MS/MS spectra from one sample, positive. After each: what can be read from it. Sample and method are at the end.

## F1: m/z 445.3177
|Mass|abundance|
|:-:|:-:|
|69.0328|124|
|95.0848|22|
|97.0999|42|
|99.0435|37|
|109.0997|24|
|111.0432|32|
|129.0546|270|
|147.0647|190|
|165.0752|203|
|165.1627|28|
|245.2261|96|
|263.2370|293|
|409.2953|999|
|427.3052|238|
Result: Likely formula C24H44O7 ([M+H]+, ion C24H45O7+). (p = 0.87). It comes off at 7.7 min.
Peak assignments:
m/z 427.3052 C24H43O6+ loss of H2O
m/z 409.2953 C24H41O5+ loss of 2 H2O
m/z 263.2370 C18H31O+
m/z 165.0752 C6H13O5+
m/z 147.0647 C6H11O4+
m/z 129.0546 C6H9O3+
m/z 97.0999 C7H13+
m/z 69.0328 C4H5O+

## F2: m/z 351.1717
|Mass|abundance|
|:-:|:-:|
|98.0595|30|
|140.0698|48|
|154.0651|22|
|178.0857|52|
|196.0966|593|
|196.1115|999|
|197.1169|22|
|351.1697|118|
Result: Best ion formula, uncertain: C21H23N2O3+. (p = 0.76). It comes off at 7.7 min.
Peak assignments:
m/z 351.1697 C21H23N2O3+ precursor
m/z 196.1115 C14H14N+
m/z 196.0966 C10H14NO3+
m/z 178.0857 C10H12NO2+
m/z 140.0698 C7H10NO2+

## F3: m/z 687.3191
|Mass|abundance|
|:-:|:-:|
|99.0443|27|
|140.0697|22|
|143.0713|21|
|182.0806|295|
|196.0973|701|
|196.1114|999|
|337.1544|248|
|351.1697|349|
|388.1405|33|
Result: No annotation. It comes off at 7.7 min.

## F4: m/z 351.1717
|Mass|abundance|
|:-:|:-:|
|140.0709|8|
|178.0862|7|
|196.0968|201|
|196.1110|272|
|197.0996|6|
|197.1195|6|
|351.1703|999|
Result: Best ion formula, uncertain: C21H23N2O3+. (p = 0.76). It comes off at 7.7 min.
Peak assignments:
m/z 351.1703 C21H23N2O3+ precursor
m/z 196.1110 C14H14N+
m/z 196.0968 C10H14NO3+

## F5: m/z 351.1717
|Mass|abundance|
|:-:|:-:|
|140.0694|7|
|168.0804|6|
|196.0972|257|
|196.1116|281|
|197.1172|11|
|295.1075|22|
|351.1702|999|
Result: Best ion formula, uncertain: C21H23N2O3+. (p = 0.76). It comes off at 7.7 min.
Peak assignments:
m/z 351.1702 C21H23N2O3+ precursor
m/z 295.1075 C17H15N2O3+ loss of C4H8
m/z 196.1116 C14H14N+
m/z 196.0972 C10H14NO3+

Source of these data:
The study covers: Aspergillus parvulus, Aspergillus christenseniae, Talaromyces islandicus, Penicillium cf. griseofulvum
Instrument: 6545 Q-TOF LC/MS
Data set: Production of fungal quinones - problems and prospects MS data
Tags: Penicillium, quinones, toluquinone, terreic acid, anthraquinones
Accession: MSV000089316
